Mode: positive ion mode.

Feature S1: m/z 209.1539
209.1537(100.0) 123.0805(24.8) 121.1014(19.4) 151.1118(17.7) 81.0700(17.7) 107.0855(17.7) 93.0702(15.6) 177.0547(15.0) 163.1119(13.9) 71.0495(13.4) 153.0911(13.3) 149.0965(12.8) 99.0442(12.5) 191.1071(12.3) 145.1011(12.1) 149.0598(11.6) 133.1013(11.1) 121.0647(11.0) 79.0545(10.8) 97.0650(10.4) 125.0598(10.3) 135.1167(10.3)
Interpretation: Main product ions: 151.1118 C10H15O+, 123.0805 C8H11O+, 121.1014 C9H13+, 81.0700 C6H9+. The ion is C13H21O2+. RT = 4.7 min

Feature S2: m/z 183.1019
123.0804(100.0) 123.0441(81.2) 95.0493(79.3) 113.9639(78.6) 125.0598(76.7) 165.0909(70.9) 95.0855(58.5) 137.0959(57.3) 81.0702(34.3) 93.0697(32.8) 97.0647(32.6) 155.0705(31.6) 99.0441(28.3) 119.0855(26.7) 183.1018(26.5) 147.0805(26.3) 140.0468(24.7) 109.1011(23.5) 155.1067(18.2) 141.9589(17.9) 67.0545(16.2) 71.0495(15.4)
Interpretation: Assigned ions: 125.0598 C7H9O2+, 123.0804 C8H11O+, 123.0441 C7H7O2+, 95.0493 C6H7O+. The ion is C10H15O3+. RT = 4.7 min

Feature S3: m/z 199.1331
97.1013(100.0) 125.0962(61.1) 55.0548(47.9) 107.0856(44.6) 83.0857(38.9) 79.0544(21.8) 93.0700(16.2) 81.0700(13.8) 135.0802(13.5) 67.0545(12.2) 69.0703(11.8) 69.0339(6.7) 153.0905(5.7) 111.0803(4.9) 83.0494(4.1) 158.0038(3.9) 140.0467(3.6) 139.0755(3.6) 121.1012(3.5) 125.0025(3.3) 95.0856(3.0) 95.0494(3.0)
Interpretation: Main product ions: 125.0962 C8H13O+, 107.0856 C8H11+, 97.1013 C7H13+, 55.0548 C4H7+. The ion is C11H19O3+. RT = 4.8 min

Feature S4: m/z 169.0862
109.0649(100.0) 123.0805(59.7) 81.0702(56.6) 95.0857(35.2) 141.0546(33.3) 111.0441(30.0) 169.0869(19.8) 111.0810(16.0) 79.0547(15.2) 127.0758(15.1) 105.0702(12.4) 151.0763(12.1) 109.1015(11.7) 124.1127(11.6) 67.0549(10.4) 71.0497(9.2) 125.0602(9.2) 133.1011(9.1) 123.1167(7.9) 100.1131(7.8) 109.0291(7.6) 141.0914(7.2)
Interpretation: C9H13O3+; most likely C9H12O3 as [M+H]+. No structure assigned. RT = 4.9 min.
Chance of each structure for C9H12O3 [M+H]+: 3-methyl-2-(3-oxobutyl)-2H-furan-5-one, CC(=O)CCC1OC(=O)C=C1C (0.24); CC(=O)CCC1=C(C)COC1=O (in silico) (0.08); 3,5-dimethyl-5-(2-oxopropyl)furan-2-one, CC(=O)CC1(C)C=C(C)C(=O)O1 (0.05); 2-(3-oxobutyl)cyclopentane-1,3-dione, CC(=O)CCC1C(=O)CCC1=O (0.03); none of these (0.60)

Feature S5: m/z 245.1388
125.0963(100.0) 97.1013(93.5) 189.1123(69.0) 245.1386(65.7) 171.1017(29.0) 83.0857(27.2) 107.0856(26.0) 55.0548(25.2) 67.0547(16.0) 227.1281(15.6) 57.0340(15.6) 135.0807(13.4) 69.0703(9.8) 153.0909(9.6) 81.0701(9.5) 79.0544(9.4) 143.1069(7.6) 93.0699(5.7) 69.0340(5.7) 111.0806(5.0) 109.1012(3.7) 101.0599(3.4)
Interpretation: Assigned ions: 189.1123 C9H17O4+, 171.1017 C9H15O3+, 125.0963 C8H13O+, 107.0856 C8H11+, 97.1013 C7H13+, 83.0857 C6H11+. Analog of Diethyl 2-methyl-3-oxosuccinate (CCOC(=O)C(=O)C(C)C(=O)OCC); mass difference +42.0470, +C3H6. So [M+H]+ of C12H20O5. The link is tentative. RT = 4.9 min

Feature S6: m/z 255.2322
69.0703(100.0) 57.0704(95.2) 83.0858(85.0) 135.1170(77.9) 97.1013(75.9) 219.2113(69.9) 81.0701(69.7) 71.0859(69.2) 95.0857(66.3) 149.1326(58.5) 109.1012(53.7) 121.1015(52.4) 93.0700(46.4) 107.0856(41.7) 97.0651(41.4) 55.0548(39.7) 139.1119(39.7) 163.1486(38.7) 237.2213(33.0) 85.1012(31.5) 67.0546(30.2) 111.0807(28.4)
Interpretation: Fragment formulas: 69.0703 C5H9+, 57.0704 C4H9+. The ion is C16H31O2+. Likely class: Fatty Acyls. RT = 5.1 min

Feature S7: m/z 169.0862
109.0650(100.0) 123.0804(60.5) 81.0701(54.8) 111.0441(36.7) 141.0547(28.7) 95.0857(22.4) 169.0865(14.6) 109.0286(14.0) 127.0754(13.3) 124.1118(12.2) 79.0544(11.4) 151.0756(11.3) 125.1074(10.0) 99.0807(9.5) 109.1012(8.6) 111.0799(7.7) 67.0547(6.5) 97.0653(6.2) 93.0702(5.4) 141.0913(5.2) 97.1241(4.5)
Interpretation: Fragment formulas: 123.0804 C8H11O+, 109.0650 C7H9O+, 81.0701 C6H9+. C9H13O3+; most likely C9H12O3 as [M+H]+. No structure assigned. RT = 5.2 min.
Chance of each structure for C9H12O3 [M+H]+: 3-methyl-2-(3-oxobutyl)-2H-furan-5-one, CC(=O)CCC1OC(=O)C=C1C (0.24); CC(=O)CCC1=C(C)COC1=O (in silico) (0.08); 3,5-dimethyl-5-(2-oxopropyl)furan-2-one, CC(=O)CC1(C)C=C(C)C(=O)O1 (0.05); 2-(3-oxobutyl)cyclopentane-1,3-dione, CC(=O)CCC1C(=O)CCC1=O (0.03); none of these (0.60)

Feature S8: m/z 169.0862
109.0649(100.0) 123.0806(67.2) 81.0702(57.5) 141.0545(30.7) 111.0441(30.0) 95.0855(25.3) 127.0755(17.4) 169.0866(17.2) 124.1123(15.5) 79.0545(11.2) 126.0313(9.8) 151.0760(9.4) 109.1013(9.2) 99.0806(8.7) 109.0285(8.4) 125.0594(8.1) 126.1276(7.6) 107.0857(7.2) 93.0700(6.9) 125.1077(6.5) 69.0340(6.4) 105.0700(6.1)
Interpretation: Fragment formulas: 141.0545 C7H9O3+, 123.0806 C8H11O+, 111.0441 C6H7O2+, 109.0649 C7H9O+, 95.0855 C7H11+, 81.0702 C6H9+. C9H13O3+; most likely C9H12O3 as [M+H]+. No structure assigned. RT = 5.4 min.
Chance of each structure for C9H12O3 [M+H]+: 3-methyl-2-(3-oxobutyl)-2H-furan-5-one, CC(=O)CCC1OC(=O)C=C1C (0.24); CC(=O)CCC1=C(C)COC1=O (in silico) (0.08); 3,5-dimethyl-5-(2-oxopropyl)furan-2-one, CC(=O)CC1(C)C=C(C)C(=O)O1 (0.05); 2-(3-oxobutyl)cyclopentane-1,3-dione, CC(=O)CCC1C(=O)CCC1=O (0.03); none of these (0.60)

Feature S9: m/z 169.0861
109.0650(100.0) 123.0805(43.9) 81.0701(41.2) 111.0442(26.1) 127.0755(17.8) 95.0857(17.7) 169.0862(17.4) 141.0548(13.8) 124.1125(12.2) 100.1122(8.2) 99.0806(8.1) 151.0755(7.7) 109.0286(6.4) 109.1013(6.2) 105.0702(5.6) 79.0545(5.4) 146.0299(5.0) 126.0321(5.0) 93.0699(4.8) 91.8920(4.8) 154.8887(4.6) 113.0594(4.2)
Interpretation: Main product ions: 127.0755 C7H11O2+, 123.0805 C8H11O+, 111.0442 C6H7O2+, 109.0650 C7H9O+, 95.0857 C7H11+, 81.0701 C6H9+. C9H13O3+; most likely C9H12O3 as [M+H]+. No structure assigned. RT = 5.8 min.
Chance of each structure for C9H12O3 [M+H]+: 3-methyl-2-(3-oxobutyl)-2H-furan-5-one, CC(=O)CCC1OC(=O)C=C1C (0.24); CC(=O)CCC1=C(C)COC1=O (in silico) (0.08); 3,5-dimethyl-5-(2-oxopropyl)furan-2-one, CC(=O)CC1(C)C=C(C)C(=O)O1 (0.05); 2-(3-oxobutyl)cyclopentane-1,3-dione, CC(=O)CCC1C(=O)CCC1=O (0.03); none of these (0.60)

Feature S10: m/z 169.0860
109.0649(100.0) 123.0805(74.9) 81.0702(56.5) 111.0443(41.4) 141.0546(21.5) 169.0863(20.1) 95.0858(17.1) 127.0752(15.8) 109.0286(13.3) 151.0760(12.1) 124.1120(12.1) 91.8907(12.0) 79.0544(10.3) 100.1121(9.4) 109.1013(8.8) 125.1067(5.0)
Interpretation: Main product ions: 123.0805 C8H11O+, 109.0649 C7H9O+, 81.0702 C6H9+. C9H13O3+; most likely C9H12O3 as [M+H]+. No structure assigned. RT = 6.1 min.
Chance of each structure for C9H12O3 [M+H]+: 3-methyl-2-(3-oxobutyl)-2H-furan-5-one, CC(=O)CCC1OC(=O)C=C1C (0.24); CC(=O)CCC1=C(C)COC1=O (in silico) (0.08); 3,5-dimethyl-5-(2-oxopropyl)furan-2-one, CC(=O)CC1(C)C=C(C)C(=O)O1 (0.05); 2-(3-oxobutyl)cyclopentane-1,3-dione, CC(=O)CCC1C(=O)CCC1=O (0.03); none of these (0.60)

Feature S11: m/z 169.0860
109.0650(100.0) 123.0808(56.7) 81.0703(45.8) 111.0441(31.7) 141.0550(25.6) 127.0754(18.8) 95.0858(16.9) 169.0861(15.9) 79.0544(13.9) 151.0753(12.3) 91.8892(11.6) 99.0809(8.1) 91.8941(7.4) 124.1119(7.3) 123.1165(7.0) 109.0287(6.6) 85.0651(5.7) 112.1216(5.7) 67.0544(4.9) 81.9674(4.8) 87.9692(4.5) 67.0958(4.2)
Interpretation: Assigned ions: 123.0808 C8H11O+, 109.0650 C7H9O+, 81.0703 C6H9+. C9H13O3+; most likely C9H12O3 as [M+H]+. No structure assigned. RT = 6.4 min.
Chance of each structure for C9H12O3 [M+H]+: 3-methyl-2-(3-oxobutyl)-2H-furan-5-one, CC(=O)CCC1OC(=O)C=C1C (0.24); CC(=O)CCC1=C(C)COC1=O (in silico) (0.08); 3,5-dimethyl-5-(2-oxopropyl)furan-2-one, CC(=O)CC1(C)C=C(C)C(=O)O1 (0.05); 2-(3-oxobutyl)cyclopentane-1,3-dione, CC(=O)CCC1C(=O)CCC1=O (0.03); none of these (0.60)

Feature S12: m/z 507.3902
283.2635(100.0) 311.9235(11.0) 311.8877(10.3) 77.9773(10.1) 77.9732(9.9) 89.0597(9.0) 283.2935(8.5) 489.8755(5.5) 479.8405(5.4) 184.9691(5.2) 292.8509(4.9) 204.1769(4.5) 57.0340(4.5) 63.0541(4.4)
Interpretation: Not annotated. RT = 6.5 min

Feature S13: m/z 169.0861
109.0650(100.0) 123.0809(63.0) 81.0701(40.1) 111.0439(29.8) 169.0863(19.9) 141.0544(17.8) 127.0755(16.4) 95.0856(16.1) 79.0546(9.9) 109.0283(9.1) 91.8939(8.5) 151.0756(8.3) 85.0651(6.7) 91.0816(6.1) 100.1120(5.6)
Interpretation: C9H13O3+; most likely C9H12O3 as [M+H]+. No structure assigned. RT = 6.6 min.
Chance of each structure for C9H12O3 [M+H]+: 3-methyl-2-(3-oxobutyl)-2H-furan-5-one, CC(=O)CCC1OC(=O)C=C1C (0.24); CC(=O)CCC1=C(C)COC1=O (in silico) (0.08); 3,5-dimethyl-5-(2-oxopropyl)furan-2-one, CC(=O)CC1(C)C=C(C)C(=O)O1 (0.05); 2-(3-oxobutyl)cyclopentane-1,3-dione, CC(=O)CCC1C(=O)CCC1=O (0.03); none of these (0.60)

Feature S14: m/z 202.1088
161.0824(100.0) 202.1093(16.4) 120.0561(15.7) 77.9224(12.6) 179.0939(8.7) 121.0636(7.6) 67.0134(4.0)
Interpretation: Assigned ions: 161.0824 C8H9N4+, 120.0561 C6H6N3+. The ion is C10H12N5+. RT = 8.3 min

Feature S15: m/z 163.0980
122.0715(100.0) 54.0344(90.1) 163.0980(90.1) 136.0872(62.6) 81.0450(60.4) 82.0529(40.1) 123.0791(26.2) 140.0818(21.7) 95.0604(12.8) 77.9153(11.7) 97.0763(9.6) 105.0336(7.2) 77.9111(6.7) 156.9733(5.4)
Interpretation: Fragment formulas: 122.0715 C6H8N3+, 54.0344 C3H4N+. The ion is C8H11N4+. RT = 8.5 min

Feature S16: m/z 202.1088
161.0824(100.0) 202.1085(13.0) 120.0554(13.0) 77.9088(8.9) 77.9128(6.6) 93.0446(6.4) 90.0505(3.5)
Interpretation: Peaks explained: 161.0824 C8H9N4+, 120.0554 C6H6N3+. The ion is C10H12N5+. RT = 8.6 min

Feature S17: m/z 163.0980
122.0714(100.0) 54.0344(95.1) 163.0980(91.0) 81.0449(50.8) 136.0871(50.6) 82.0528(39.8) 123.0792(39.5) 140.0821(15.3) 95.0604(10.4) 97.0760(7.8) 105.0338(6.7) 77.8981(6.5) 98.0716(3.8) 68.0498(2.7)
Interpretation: Peaks explained: 136.0871 C7H10N3+, 122.0714 C6H8N3+, 81.0449 C4H5N2+, 54.0344 C3H4N+. The ion is C8H11N4+. RT = 8.7 min

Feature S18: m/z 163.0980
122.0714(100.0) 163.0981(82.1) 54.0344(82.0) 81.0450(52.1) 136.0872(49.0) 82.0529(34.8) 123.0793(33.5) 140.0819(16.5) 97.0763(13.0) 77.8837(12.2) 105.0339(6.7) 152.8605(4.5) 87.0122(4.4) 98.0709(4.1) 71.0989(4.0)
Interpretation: Main product ions: 122.0714 C6H8N3+, 81.0450 C4H5N2+, 54.0344 C3H4N+. The ion is C8H11N4+. RT = 9.0 min

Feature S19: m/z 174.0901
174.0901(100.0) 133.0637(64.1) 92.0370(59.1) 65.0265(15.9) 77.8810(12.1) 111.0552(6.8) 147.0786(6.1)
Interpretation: No confident match or formula. RT = 9.0 min

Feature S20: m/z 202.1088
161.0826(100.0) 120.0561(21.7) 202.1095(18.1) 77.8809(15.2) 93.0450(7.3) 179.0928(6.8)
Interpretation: Fragments: 161.0826 C8H9N4+, 120.0561 C6H6N3+. The ion is C10H12N5+. RT = 9.1 min

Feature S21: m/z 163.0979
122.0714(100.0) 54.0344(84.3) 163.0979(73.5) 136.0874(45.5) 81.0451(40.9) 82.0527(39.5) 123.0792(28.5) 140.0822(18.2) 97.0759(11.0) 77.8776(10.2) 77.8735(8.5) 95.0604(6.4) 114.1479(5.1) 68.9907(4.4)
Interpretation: Fragments: 136.0874 C7H10N3+, 122.0714 C6H8N3+, 81.0451 C4H5N2+, 54.0344 C3H4N+. The ion is C8H11N4+. RT = 9.2 min

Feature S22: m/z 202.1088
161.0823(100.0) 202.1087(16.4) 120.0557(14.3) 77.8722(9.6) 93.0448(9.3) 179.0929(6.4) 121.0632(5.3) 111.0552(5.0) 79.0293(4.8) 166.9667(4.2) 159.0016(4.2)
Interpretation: Main product ions: 161.0823 C8H9N4+, 120.0557 C6H6N3+. The ion is C10H12N5+. RT = 9.4 min

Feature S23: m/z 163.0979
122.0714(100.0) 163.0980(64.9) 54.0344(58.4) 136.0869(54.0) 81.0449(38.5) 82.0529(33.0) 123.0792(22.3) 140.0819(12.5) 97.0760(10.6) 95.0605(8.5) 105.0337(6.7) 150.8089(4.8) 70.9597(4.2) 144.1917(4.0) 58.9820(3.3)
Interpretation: Fragment formulas: 136.0869 C7H10N3+, 122.0714 C6H8N3+, 81.0449 C4H5N2+, 54.0344 C3H4N+. The ion is C8H11N4+. RT = 9.5 min

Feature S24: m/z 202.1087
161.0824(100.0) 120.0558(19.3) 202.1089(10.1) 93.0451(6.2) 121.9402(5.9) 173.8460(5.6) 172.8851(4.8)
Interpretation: Fragments: 161.0824 C8H9N4+, 120.0558 C6H6N3+, 93.0451 C5H5N2+. The ion is C10H12N5+. RT = 9.6 min

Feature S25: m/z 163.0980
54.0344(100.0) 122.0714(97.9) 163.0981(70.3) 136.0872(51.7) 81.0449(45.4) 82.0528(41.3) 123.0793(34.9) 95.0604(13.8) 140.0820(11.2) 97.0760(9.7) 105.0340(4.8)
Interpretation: Fragment formulas: 122.0714 C6H8N3+, 54.0344 C3H4N+. The ion is C8H11N4+. RT = 9.7 min

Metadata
Organism or sample type: Homo sapiens
MS platform: Q Exactive
Sample metadata: material: skin swab
Project: Pharm vs Control Skin study
